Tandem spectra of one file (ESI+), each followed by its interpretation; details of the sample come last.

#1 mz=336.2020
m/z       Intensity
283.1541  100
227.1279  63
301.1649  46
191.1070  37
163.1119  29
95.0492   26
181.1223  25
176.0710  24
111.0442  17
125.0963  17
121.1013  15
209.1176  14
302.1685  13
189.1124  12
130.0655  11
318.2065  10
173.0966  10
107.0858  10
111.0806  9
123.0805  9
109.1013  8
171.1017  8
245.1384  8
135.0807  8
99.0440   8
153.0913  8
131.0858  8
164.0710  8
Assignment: Ion formula C15H30NO7+; adduct and structure open. Estimated probability 0.96. Observed at 3.1 min.
Peak formulas, by exact mass: 95.0492: C6H7O+ | 99.0440: C5H7O2+ | 107.0858: C8H11+ | 109.1013: C8H13+ | 111.0442: C6H7O2+ | 111.0806: C7H11O+ | 121.1013: C9H13+ | 123.0805: C8H11O+ | 125.0963: C8H13O+ | 131.0858: C10H11+ | 135.0807: C9H11O+ | 153.0913: C9H13O2+ loss of C6H17NO5 | 163.1119: C11H15O+ loss of C4H15NO6 | 164.0710: C9H10NO2+ loss of C6H20O5 | 171.1017: C9H15O3+ loss of C6H15NO4 | 173.0966: C12H13O+ loss of C3H17NO6 | 176.0710: C10H10NO2+ loss of C5H20O5 | 181.1223: C11H17O2+ loss of C4H13NO5 | 189.1124: C9H17O4+ loss of C6H13NO3 | 191.1070: C12H15O2+ loss of C3H15NO5 | 209.1176: C12H17O3+ loss of C3H13NO4 | 227.1279: C12H19O4+ loss of C3H11NO3 | 245.1384: C12H21O5+ loss of C3H9NO2 | 283.1541: C15H23O5+ loss of 2 H2O + NH3 | 301.1649: C15H25O6+ loss of H2O + NH3

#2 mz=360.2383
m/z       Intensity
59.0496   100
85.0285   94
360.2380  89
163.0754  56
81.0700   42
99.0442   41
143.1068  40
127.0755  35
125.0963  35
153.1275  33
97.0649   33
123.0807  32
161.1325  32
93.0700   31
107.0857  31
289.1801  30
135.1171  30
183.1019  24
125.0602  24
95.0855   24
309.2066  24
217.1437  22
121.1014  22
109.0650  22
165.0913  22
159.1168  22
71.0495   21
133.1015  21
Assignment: Level 3: CAR 11:1;O2 | C18H33NO6 | [M+H]+. Observed at 3.1 min.
Peak formulas, by exact mass: 59.0496: C3H7O+ | 71.0495: C4H7O+ | 81.0700: C6H9+ | 85.0285: C4H5O2+ | 93.0700: C7H9+ | 95.0855: C7H11+ | 97.0649: C6H9O+ | 99.0442: C5H7O2+ | 107.0857: C8H11+ | 109.0650: C7H9O+ | 121.1014: C9H13+ | 123.0807: C8H11O+ | 125.0602: C7H9O2+ | 125.0963: C8H13O+ | 127.0755: C7H11O2+ | 133.1015: C10H13+ | 135.1171: C10H15+ | 143.1068: C8H15O2+ | 153.1275: C10H17O+ | 159.1168: C12H15+ | 161.1325: C12H17+ loss of C6H17NO6 | 163.0754: C10H11O2+ loss of C8H23NO4 | 165.0913: C10H13O2+ loss of C8H21NO4 | 183.1019: C10H15O3+ loss of C8H19NO3 | 217.1437: C11H21O4+ loss of C7H13NO2 | 289.1801: C18H25O3+ loss of H9NO3 | 360.2380: C18H34NO6+ precursor

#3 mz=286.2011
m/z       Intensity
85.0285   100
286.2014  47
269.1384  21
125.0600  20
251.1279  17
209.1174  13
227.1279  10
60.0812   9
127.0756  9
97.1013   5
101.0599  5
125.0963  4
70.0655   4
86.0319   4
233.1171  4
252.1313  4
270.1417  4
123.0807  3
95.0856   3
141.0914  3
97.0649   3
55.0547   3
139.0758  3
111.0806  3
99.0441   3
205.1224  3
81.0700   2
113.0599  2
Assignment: acylcarnitine; CAR 8:1; C15H27NO4; [M+H]+. Observed at 3.2 min.
Peak formulas, by exact mass: 60.0812: C3H10N+ | 70.0655: C4H8N+ | 85.0285: C4H5O2+ | 97.1013: C7H13+ loss of C8H15NO4 | 101.0599: C5H9O2+ loss of C10H19NO2 | 125.0600: C7H9O2+ loss of C8H19NO2 | 125.0963: C8H13O+ loss of C7H15NO3 | 127.0756: C7H11O2+ loss of C8H17NO2 | 209.1174: C12H17O3+ loss of C3H11NO | 227.1279: C12H19O4+ loss of C3H9N | 286.2014: C15H28NO4+ precursor

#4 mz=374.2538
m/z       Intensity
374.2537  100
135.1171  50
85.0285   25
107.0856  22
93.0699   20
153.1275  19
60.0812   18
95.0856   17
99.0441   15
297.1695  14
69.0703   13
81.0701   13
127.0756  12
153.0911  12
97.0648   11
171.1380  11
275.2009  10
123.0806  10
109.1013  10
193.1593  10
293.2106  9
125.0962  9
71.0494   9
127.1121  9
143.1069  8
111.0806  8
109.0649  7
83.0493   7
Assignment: Fragments are those of a acylcarnitine. Mass fits CAR 12:1;O2, C19H35NO6, as [M+H]+. Observed at 3.2 min.
Peak formulas, by exact mass: 60.0812: C3H10N+ | 69.0703: C5H9+ | 71.0494: C4H7O+ | 81.0701: C6H9+ | 83.0493: C5H7O+ | 85.0285: C4H5O2+ | 93.0699: C7H9+ | 95.0856: C7H11+ | 97.0648: C6H9O+ | 99.0441: C5H7O2+ | 107.0856: C8H11+ | 109.0649: C7H9O+ | 109.1013: C8H13+ | 111.0806: C7H11O+ | 123.0806: C8H11O+ | 125.0962: C8H13O+ | 127.0756: C7H11O2+ | 127.1121: C8H15O+ | 135.1171: C10H15+ | 143.1069: C8H15O2+ | 153.0911: C9H13O2+ | 153.1275: C10H17O+ | 171.1380: C10H19O2+ | 193.1593: C13H21O+ loss of C6H15NO5 | 275.2009: C18H27O2+ loss of CH9NO4 | 293.2106: C18H29O3+ loss of CH7NO3 | 297.1695: C16H25O5+ loss of C3H11NO | 374.2537: C19H36NO6+ precursor

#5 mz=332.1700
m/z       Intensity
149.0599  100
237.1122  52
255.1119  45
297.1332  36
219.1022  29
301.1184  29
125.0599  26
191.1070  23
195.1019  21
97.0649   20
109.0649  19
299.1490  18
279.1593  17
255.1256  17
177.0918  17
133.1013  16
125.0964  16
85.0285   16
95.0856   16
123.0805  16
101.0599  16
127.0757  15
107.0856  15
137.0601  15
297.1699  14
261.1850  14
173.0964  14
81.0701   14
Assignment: C15H26NO7+; most likely C15H22O7 as [M+NH4]+. No structure assigned. Estimated probability 0.96. Observed at 3.2 min.
Peak formulas, by exact mass: 81.0701: C6H9+ | 85.0285: C4H5O2+ | 95.0856: C7H11+ | 97.0649: C6H9O+ | 101.0599: C5H9O2+ | 107.0856: C8H11+ | 109.0649: C7H9O+ | 123.0805: C8H11O+ | 125.0599: C7H9O2+ | 125.0964: C8H13O+ | 127.0757: C7H11O2+ | 133.1013: C10H13+ loss of C5H13NO7 | 137.0601: C8H9O2+ loss of C7H17NO5 | 149.0599: C9H9O2+ loss of C6H17NO5 | 173.0964: C12H13O+ loss of C3H13NO6 | 177.0918: C11H13O2+ loss of C4H13NO5 | 191.1070: C12H15O2+ loss of C3H11NO5 | 195.1019: C11H15O3+ loss of C4H11NO4 | 219.1022: C13H15O3+ loss of C2H11NO4 | 237.1122: C13H17O4+ loss of C2H9NO3 | 297.1332: C15H21O6+ loss of H2O + NH3

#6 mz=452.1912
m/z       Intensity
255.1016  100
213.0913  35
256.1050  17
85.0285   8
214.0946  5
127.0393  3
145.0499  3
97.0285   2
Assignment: Tentative composition C22H30NO9+. Another ion of the same compound would help confirm this. Estimated probability 0.76. Observed at 3.2 min.
Peak formulas, by exact mass: 85.0285: C4H5O2+ | 213.0913: C14H13O2+ | 255.1016: C16H15O3+ loss of C6H15NO6

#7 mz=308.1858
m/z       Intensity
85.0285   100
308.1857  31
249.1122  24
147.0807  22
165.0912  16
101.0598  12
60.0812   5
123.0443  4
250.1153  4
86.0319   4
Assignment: Ion formula C17H26NO4+; adduct and structure open. Estimated probability 1.00. Observed at 3.4 min.
Peak formulas, by exact mass: 60.0812: C3H10N+ | 85.0285: C4H5O2+ | 101.0598: C5H9O2+ | 123.0443: C7H7O2+ loss of C10H19NO2 | 147.0807: C10H11O+ loss of C7H15NO3 | 165.0912: C10H13O2+ loss of C7H13NO2 | 249.1122: C14H17O4+ loss of C3H9N | 308.1857: C17H26NO4+ precursor

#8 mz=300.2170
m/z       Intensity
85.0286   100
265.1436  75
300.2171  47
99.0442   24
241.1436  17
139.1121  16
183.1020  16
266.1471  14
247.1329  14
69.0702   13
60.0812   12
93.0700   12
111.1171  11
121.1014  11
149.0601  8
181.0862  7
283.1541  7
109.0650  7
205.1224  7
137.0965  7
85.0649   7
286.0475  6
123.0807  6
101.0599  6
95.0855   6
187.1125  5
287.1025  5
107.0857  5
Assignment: Level 3: CAR 9:1 | C16H29NO4 | [M+H]+. Observed at 3.4 min.
Peak formulas, by exact mass: 60.0812: C3H10N+ | 69.0702: C5H9+ | 85.0286: C4H5O2+ | 85.0649: C5H9O+ | 93.0700: C7H9+ | 95.0855: C7H11+ | 99.0442: C5H7O2+ | 101.0599: C5H9O2+ loss of C11H21NO2 | 107.0857: C8H11+ loss of C8H19NO4 | 109.0650: C7H9O+ loss of C9H21NO3 | 111.1171: C8H15+ loss of C8H15NO4 | 121.1014: C9H13+ loss of C7H17NO4 | 123.0807: C8H11O+ loss of C8H19NO3 | 137.0965: C9H13O+ loss of C7H17NO3 | 139.1121: C9H15O+ loss of C7H15NO3 | 149.0601: C9H9O2+ loss of C7H21NO2 | 183.1020: C10H15O3+ loss of C6H15NO | 187.1125: C13H15O+ loss of C3H15NO3 | 205.1224: C13H17O2+ loss of C3H13NO2 | 241.1436: C13H21O4+ loss of C3H9N | 300.2171: C16H30NO4+ precursor

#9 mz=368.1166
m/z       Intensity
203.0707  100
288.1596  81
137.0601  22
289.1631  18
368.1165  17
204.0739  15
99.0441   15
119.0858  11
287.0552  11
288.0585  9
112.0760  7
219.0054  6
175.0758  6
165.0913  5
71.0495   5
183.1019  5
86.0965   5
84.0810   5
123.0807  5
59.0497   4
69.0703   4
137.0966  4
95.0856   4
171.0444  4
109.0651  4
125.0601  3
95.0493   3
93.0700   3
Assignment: C17H22NO6S+; most likely C17H21NO6S as [M+H]+. No structure assigned. Estimated probability 0.95. Observed at 3.5 min.
Possible structures for C17H21NO6S [M+H]+ (probability): 0.21 COc1cc(C=CC=CC(=O)N2CCCCC2)ccc1OS(=O)(=O)O (in silico) | 0.79 something else
Peak formulas, by exact mass: 59.0497: C3H7O+ | 71.0495: C4H7O+ | 84.0810: C5H10N+ | 86.0965: C5H12N+ | 99.0441: C5H7O2+ | 112.0760: C6H10NO+ | 119.0858: C9H11+ | 123.0807: C8H11O+ | 137.0601: C8H9O2+ | 165.0913: C10H13O2+ | 175.0758: C11H11O2+ loss of C6H11NO4S | 183.1019: C10H15O3+ loss of C7H7NO3S | 203.0707: C12H11O3+ loss of C5H11NO3S | 288.1596: C17H22NO3+ loss of SO3 | 368.1165: C17H22NO6S+ precursor

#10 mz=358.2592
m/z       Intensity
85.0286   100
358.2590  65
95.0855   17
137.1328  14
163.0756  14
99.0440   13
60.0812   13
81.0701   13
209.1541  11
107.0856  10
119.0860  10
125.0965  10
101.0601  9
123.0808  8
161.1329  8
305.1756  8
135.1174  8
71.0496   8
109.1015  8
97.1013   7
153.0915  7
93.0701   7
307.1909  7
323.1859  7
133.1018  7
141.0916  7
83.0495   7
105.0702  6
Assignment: [M+H]+ of CAR 12:1;O, C19H35NO5 (rule-based lipid annotation). Observed at 3.5 min.
Peak formulas, by exact mass: 60.0812: C3H10N+ | 71.0496: C4H7O+ | 81.0701: C6H9+ | 83.0495: C5H7O+ | 85.0286: C4H5O2+ | 93.0701: C7H9+ | 95.0855: C7H11+ | 97.1013: C7H13+ | 99.0440: C5H7O2+ | 101.0601: C5H9O2+ | 105.0702: C8H9+ | 107.0856: C8H11+ | 109.1015: C8H13+ | 119.0860: C9H11+ | 123.0808: C8H11O+ | 125.0965: C8H13O+ | 133.1018: C10H13+ | 135.1174: C10H15+ | 137.1328: C10H17+ | 141.0916: C8H13O2+ | 153.0915: C9H13O2+ | 161.1329: C12H17+ loss of C7H19NO5 | 163.0756: C10H11O2+ loss of C9H25NO3 | 209.1541: C13H21O2+ loss of C6H15NO3 | 358.2590: C19H36NO5+ precursor

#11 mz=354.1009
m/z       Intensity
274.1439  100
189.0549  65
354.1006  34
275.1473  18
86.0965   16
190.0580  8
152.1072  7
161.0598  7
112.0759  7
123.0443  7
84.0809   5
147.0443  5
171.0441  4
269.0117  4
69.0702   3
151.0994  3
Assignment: C16H20NO6S+; most likely C16H19NO6S as [M+H]+. No structure assigned. Estimated probability 0.99. Observed at 3.5 min.
Possible structures for C16H19NO6S [M+H]+ (probability): 0.08 O=C(C=CC=Cc1ccc(O)c(OS(=O)(=O)O)c1)N1CCCCC1 (in silico) | 0.07 O=C(C=CC=Cc1ccc(OS(=O)(=O)O)c(O)c1)N1CCCCC1 (in silico) | 0.85 something else
Peak formulas, by exact mass: 84.0809: C5H10N+ | 86.0965: C5H12N+ | 112.0759: C6H10NO+ | 123.0443: C7H7O2+ | 147.0443: C9H7O2+ | 152.1072: C9H14NO+ | 161.0598: C10H9O2+ loss of C6H11NO4S | 189.0549: C11H9O3+ loss of C5H11NO3S | 274.1439: C16H20NO3+ loss of SO3 | 354.1006: C16H20NO6S+ precursor

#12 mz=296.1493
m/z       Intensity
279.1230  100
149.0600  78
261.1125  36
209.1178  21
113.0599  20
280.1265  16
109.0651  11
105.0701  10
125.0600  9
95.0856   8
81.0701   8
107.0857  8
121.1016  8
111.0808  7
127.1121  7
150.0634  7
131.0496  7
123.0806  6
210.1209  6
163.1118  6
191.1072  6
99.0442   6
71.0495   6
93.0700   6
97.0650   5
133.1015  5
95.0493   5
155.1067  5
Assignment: C15H22NO5+; most likely C15H18O5 as [M+NH4]+. No structure assigned. Estimated probability 0.96. Observed at 3.5 min.
Peak formulas, by exact mass: 71.0495: C4H7O+ | 81.0701: C6H9+ | 93.0700: C7H9+ | 95.0493: C6H7O+ | 95.0856: C7H11+ | 97.0650: C6H9O+ loss of C9H13NO4 | 99.0442: C5H7O2+ loss of C10H15NO3 | 105.0701: C8H9+ loss of C7H13NO5 | 107.0857: C8H11+ loss of C7H11NO5 | 109.0651: C7H9O+ loss of C8H13NO4 | 111.0808: C7H11O+ loss of C8H11NO4 | 113.0599: C6H9O2+ loss of C9H13NO3 | 121.1016: C9H13+ loss of C6H9NO5 | 123.0806: C8H11O+ loss of C7H11NO4 | 125.0600: C7H9O2+ loss of C8H13NO3 | 127.1121: C8H15O+ loss of C7H7NO4 | 131.0496: C9H7O+ loss of C6H15NO4 | 133.1015: C10H13+ loss of C5H9NO5 | 149.0600: C9H9O2+ loss of C6H13NO3 | 155.1067: C9H15O2+ loss of C6H7NO3 | 163.1118: C11H15O+ loss of C4H7NO4 | 191.1072: C12H15O2+ loss of C3H7NO3 | 209.1178: C12H17O3+ loss of C3H5NO2 | 261.1125: C15H17O4+ loss of H2O + NH3 | 279.1230: C15H19O5+ loss of NH3

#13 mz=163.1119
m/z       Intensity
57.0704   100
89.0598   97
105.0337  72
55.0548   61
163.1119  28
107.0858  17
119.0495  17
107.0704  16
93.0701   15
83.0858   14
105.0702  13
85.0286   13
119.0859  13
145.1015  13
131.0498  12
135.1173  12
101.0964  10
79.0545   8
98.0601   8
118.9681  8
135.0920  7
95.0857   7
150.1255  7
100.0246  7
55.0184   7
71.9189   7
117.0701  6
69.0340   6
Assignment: Ion formula C11H15O+; adduct and structure open. Estimated probability 0.99. Observed at 3.6 min.
Peak formulas, by exact mass: 55.0184: C3H3O+ loss of C8H12 | 55.0548: C4H7+ loss of C7H8O | 57.0704: C4H9+ loss of C7H6O | 69.0340: C4H5O+ loss of C7H10 | 79.0545: C6H7+ loss of C5H8O | 83.0858: C6H11+ loss of C5H4O | 93.0701: C7H9+ loss of C4H6O | 95.0857: C7H11+ loss of C4H4O | 105.0337: C7H5O+ loss of C4H10 | 105.0702: C8H9+ loss of C3H6O | 107.0858: C8H11+ loss of C3H4O | 117.0701: C9H9+ loss of C2H6O | 119.0495: C8H7O+ loss of C3H8 | 119.0859: C9H11+ loss of C2H4O | 135.1173: C10H15+ loss of CO | 145.1015: C11H13+ loss of H2O | 163.1119: C11H15O+ precursor

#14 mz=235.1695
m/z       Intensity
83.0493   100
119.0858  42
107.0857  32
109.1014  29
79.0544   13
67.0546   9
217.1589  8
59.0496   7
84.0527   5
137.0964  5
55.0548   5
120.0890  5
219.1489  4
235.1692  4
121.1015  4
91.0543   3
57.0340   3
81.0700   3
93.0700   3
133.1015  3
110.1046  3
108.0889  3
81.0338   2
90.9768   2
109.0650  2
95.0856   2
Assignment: Ion formula C15H23O2+; adduct and structure open. Likely class: Prenol lipids. Estimated probability 1.00. Observed at 3.6 min.
Peak formulas, by exact mass: 55.0548: C4H7+ loss of C11H16O2 | 59.0496: C3H7O+ loss of C12H16O | 67.0546: C5H7+ loss of C10H16O2 | 79.0544: C6H7+ loss of C9H16O2 | 83.0493: C5H7O+ loss of C10H16O | 107.0857: C8H11+ loss of C7H12O2 | 109.1014: C8H13+ loss of C7H10O2 | 119.0858: C9H11+ loss of C6H12O2 | 137.0964: C9H13O+ loss of C6H10O | 217.1589: C15H21O+ loss of H2O | 235.1692: C15H23O2+ precursor

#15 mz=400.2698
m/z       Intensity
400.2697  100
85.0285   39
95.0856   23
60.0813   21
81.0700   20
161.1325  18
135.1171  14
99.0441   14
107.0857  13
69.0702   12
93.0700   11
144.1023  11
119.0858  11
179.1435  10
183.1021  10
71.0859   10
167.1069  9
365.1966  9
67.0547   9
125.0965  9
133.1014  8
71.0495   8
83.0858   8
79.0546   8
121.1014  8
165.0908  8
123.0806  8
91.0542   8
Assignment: Lipid: CAR 14:2;O2 (C21H37NO6, [M+H]+). Observed at 3.6 min.
Peak formulas, by exact mass: 60.0813: C3H10N+ | 67.0547: C5H7+ | 69.0702: C5H9+ | 71.0495: C4H7O+ | 71.0859: C5H11+ | 79.0546: C6H7+ | 81.0700: C6H9+ | 83.0858: C6H11+ | 85.0285: C4H5O2+ | 91.0542: C7H7+ | 93.0700: C7H9+ | 95.0856: C7H11+ | 99.0441: C5H7O2+ | 107.0857: C8H11+ | 119.0858: C9H11+ | 121.1014: C9H13+ | 123.0806: C8H11O+ | 125.0965: C8H13O+ | 133.1014: C10H13+ | 135.1171: C10H15+ | 144.1023: C7H14NO2+ | 161.1325: C12H17+ | 165.0908: C10H13O2+ | 167.1069: C10H15O2+ | 179.1435: C12H19O+ | 183.1021: C10H15O3+ | 400.2697: C21H38NO6+ precursor

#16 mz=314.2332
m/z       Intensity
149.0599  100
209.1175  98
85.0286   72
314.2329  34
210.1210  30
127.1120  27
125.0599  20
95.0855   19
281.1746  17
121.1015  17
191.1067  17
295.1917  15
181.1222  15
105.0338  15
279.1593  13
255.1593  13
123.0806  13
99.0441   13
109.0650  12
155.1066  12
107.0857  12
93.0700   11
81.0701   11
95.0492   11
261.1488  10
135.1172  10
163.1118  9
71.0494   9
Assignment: Lipid: CAR 10:1 (C17H31NO4, [M+H]+). Observed at 3.6 min.
Peak formulas, by exact mass: 71.0494: C4H7O+ | 81.0701: C6H9+ | 85.0286: C4H5O2+ | 93.0700: C7H9+ | 95.0492: C6H7O+ | 95.0855: C7H11+ | 99.0441: C5H7O2+ | 105.0338: C7H5O+ | 107.0857: C8H11+ | 109.0650: C7H9O+ | 121.1015: C9H13+ loss of C8H19NO4 | 123.0806: C8H11O+ loss of C9H21NO3 | 125.0599: C7H9O2+ loss of C10H23NO2 | 127.1120: C8H15O+ loss of C9H17NO3 | 135.1172: C10H15+ loss of C7H17NO4 | 149.0599: C9H9O2+ loss of C8H23NO2 | 155.1066: C9H15O2+ loss of C8H17NO2 | 163.1118: C11H15O+ loss of C6H17NO3 | 181.1222: C11H17O2+ loss of C6H15NO2 | 255.1593: C14H23O4+ loss of C3H9N | 314.2329: C17H32NO4+ precursor

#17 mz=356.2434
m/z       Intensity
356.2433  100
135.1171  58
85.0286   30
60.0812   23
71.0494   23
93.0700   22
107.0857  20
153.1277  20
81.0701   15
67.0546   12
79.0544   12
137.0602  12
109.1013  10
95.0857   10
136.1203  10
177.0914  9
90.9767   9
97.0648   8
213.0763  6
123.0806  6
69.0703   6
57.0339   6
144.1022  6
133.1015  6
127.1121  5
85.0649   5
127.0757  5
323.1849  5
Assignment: [M+H]+ of CAR 12:2;O, C19H33NO5 (rule-based lipid annotation). Observed at 3.6 min.
Peak formulas, by exact mass: 57.0339: C3H5O+ | 60.0812: C3H10N+ | 67.0546: C5H7+ | 69.0703: C5H9+ | 71.0494: C4H7O+ | 79.0544: C6H7+ | 81.0701: C6H9+ | 85.0286: C4H5O2+ | 85.0649: C5H9O+ | 93.0700: C7H9+ | 95.0857: C7H11+ | 97.0648: C6H9O+ | 107.0857: C8H11+ | 109.1013: C8H13+ | 123.0806: C8H11O+ | 127.0757: C7H11O2+ | 127.1121: C8H15O+ | 133.1015: C10H13+ | 135.1171: C10H15+ | 137.0602: C8H9O2+ | 144.1022: C7H14NO2+ | 153.1277: C10H17O+ | 177.0914: C11H13O2+ loss of C8H21NO3 | 213.0763: C10H13O5+ loss of C9H21N | 356.2433: C19H34NO5+ precursor

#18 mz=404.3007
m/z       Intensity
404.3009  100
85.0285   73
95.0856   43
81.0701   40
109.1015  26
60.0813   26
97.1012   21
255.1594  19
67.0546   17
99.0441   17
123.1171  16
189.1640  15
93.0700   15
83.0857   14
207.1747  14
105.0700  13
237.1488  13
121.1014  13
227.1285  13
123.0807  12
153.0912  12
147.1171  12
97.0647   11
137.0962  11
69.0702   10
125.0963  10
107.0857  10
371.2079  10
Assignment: acylcarnitine; CAR 14:0;O2; C21H41NO6; [M+H]+. Observed at 3.7 min.
Peak formulas, by exact mass: 60.0813: C3H10N+ | 67.0546: C5H7+ | 69.0702: C5H9+ | 81.0701: C6H9+ | 83.0857: C6H11+ | 85.0285: C4H5O2+ | 93.0700: C7H9+ | 95.0856: C7H11+ | 97.0647: C6H9O+ | 97.1012: C7H13+ | 99.0441: C5H7O2+ | 105.0700: C8H9+ | 107.0857: C8H11+ | 109.1015: C8H13+ | 121.1014: C9H13+ | 123.0807: C8H11O+ | 123.1171: C9H15+ | 125.0963: C8H13O+ | 137.0962: C9H13O+ | 147.1171: C11H15+ | 153.0912: C9H13O2+ | 189.1640: C14H21+ | 207.1747: C14H23O+ loss of C7H19NO5 | 404.3009: C21H42NO6+ precursor

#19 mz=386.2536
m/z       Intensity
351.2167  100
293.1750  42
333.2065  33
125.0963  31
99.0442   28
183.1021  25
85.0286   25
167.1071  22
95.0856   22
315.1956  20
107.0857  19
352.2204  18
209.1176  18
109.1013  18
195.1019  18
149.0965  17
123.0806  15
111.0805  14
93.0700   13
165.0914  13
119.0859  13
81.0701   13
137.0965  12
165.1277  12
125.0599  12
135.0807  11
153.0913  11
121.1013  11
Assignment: C20H36NO6+; most likely C20H32O6 as [M+NH4]+. No structure assigned. Estimated probability 0.96. Observed at 3.8 min.
Peak formulas, by exact mass: 81.0701: C6H9+ | 85.0286: C4H5O2+ | 93.0700: C7H9+ | 95.0856: C7H11+ | 99.0442: C5H7O2+ | 107.0857: C8H11+ | 109.1013: C8H13+ | 111.0805: C7H11O+ | 119.0859: C9H11+ | 121.1013: C9H13+ | 123.0806: C8H11O+ | 125.0599: C7H9O2+ | 125.0963: C8H13O+ | 135.0807: C9H11O+ | 137.0965: C9H13O+ | 149.0965: C10H13O+ | 153.0913: C9H13O2+ | 165.0914: C10H13O2+ | 165.1277: C11H17O+ | 167.1071: C10H15O2+ | 183.1021: C10H15O3+ | 195.1019: C11H15O3+ loss of C9H21NO3 | 209.1176: C12H17O3+ loss of C8H19NO3 | 293.1750: C17H25O4+ loss of C3H11NO2 | 315.1956: C20H27O3+ loss of H9NO3 | 333.2065: C20H29O4+ loss of 2 H2O + NH3 | 351.2167: C20H31O5+ loss of H2O + NH3

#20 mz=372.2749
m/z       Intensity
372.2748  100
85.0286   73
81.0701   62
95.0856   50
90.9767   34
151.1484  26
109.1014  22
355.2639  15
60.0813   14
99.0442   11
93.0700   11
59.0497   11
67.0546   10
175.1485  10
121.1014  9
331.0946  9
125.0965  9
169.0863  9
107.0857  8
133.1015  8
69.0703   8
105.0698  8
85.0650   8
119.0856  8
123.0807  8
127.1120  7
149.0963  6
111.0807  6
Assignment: CAR 13:1;O, C20H37NO5, [M+H]+; acylcarnitine by its class-specific fragments. Observed at 3.8 min.
Peak formulas, by exact mass: 59.0497: C3H7O+ | 60.0813: C3H10N+ | 67.0546: C5H7+ | 69.0703: C5H9+ | 81.0701: C6H9+ | 85.0286: C4H5O2+ | 85.0650: C5H9O+ | 93.0700: C7H9+ | 95.0856: C7H11+ | 99.0442: C5H7O2+ | 105.0698: C8H9+ | 107.0857: C8H11+ | 109.1014: C8H13+ | 111.0807: C7H11O+ | 119.0856: C9H11+ | 121.1014: C9H13+ | 123.0807: C8H11O+ | 125.0965: C8H13O+ | 127.1120: C8H15O+ | 133.1015: C10H13+ | 149.0963: C10H13O+ | 151.1484: C11H19+ | 169.0863: C9H13O3+ | 175.1485: C13H19+ loss of C7H19NO5 | 372.2748: C20H38NO5+ precursor

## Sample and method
Species: Homo sapiens
Mass spectrometer: Q Exactive
Study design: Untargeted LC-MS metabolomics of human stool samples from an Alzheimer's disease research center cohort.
This injection: material: stool
Project: U19 Stanford ADRC Samples
